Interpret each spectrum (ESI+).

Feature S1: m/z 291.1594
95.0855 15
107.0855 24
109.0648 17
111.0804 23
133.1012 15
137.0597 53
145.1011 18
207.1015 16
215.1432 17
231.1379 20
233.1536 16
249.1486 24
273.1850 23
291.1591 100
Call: Ion formula C17H23O4+; adduct and structure open. Confidence 1.00. RT = 538 s

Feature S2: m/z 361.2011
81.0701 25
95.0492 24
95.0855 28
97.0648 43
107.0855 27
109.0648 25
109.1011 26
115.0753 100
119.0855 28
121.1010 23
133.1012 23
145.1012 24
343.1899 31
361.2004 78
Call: Ion formula C21H29O5+; adduct and structure open. Confidence 0.99. RT = 540 s

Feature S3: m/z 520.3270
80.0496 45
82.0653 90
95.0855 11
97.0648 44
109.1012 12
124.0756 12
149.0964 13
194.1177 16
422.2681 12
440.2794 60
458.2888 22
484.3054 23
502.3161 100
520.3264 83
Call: Fragments: 502.3161 C29H44NO6+, 484.3054 C29H42NO5+, 440.2794 C27H38NO4+, 97.0648 C6H9O+, 82.0653 C5H8N+, 80.0496 C5H6N+. Ion formula C29H46NO7+; adduct and structure open. Confidence 1.00. RT = 542 s

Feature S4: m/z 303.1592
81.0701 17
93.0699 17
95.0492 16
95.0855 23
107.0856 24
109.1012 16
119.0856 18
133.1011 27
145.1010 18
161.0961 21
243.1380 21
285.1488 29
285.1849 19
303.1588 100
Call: Ion formula C18H23O4+; adduct and structure open. Confidence 0.98. RT = 542 s

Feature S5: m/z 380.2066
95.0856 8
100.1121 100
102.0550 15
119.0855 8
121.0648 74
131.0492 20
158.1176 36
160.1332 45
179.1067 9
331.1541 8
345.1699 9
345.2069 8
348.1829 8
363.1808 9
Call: Ion formula C20H30NO6+; adduct and structure open. Confidence 0.96. RT = 542 s

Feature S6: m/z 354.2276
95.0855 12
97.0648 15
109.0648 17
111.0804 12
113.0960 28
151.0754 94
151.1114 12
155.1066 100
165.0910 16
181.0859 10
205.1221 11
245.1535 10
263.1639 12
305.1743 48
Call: Assigned ions: 305.1743 C18H25O4+, 155.1066 C9H15O2+, 151.0754 C9H11O2+. Ion C19H32NO5+, likely [M+NH4]+ of C19H28O5; structure open. Confidence 0.99. RT = 543 s

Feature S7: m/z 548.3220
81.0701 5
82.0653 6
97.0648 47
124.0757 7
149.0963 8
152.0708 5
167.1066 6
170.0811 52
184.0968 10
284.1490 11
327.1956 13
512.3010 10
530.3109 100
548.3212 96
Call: Ion formula C30H46NO8+; adduct and structure open. Confidence 0.98. RT = 543 s

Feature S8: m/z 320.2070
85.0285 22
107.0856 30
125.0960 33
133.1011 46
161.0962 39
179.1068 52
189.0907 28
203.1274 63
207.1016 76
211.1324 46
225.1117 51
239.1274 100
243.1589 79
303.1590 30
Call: Assigned ions: 243.1589 C13H23O4+, 239.1274 C13H19O4+, 225.1117 C12H17O4+, 207.1016 C12H15O3+, 203.1274 C10H19O4+, 133.1011 C10H13+. Ion C15H30NO6+, likely [M+NH4]+ of C15H26O6; structure open. Confidence 0.96. RT = 543 s

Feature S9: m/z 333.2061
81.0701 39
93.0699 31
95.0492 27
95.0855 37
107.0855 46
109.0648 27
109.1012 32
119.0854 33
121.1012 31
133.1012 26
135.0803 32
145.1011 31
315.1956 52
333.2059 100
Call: Ion formula C20H29O4+; adduct and structure open. Confidence 1.00. RT = 544 s

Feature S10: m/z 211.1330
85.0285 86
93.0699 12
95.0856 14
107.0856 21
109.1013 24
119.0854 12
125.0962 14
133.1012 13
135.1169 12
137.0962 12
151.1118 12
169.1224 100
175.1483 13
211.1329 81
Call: Ion formula C12H19O3+; adduct and structure open. Confidence 1.00. Co-elutes with S8, which gives this ion as a fragment: possibly formed in the source. RT = 545 s

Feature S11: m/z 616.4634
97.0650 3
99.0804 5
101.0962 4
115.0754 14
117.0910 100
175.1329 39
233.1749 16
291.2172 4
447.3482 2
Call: PPG (10), CC(O)COC(C)COC(C)COC(C)COC(C)COC(C)COC(C)COC(C)COC(C)COC(C)CO or a close isomer (C30H62O11, [M+NH4]+). Likely class: Organooxygen compounds. Confidence 0.95. RT = 546 s.
Candidates for C30H62O11 [M+NH4]+, with the chance of each: 48% PPG (10), CC(O)COC(C)COC(C)COC(C)COC(C)COC(C)COC(C)COC(C)COC(C)COC(C)CO; 10% CC(O)COC(C)COC(C)COC(C)COC(C)COCC(C)OCC(C)OCC(C)OCC(C)OCC(C)O; 42% other

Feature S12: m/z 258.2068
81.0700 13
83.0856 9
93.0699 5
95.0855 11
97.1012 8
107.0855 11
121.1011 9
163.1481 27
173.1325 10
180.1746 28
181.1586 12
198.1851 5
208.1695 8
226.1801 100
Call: Ion formula C14H28NO3+; adduct and structure open. Likely class: Fatty Acyls. Confidence 1.00. RT = 547 s

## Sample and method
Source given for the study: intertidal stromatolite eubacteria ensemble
Mass spectrometer: Q Exactive
Run details: extract: methanol (100%); method: C18 reverse phase, positive ESI, Q Exactive; site: S9; setting: marine water; material: pool water (dissolved organic matter)
Project: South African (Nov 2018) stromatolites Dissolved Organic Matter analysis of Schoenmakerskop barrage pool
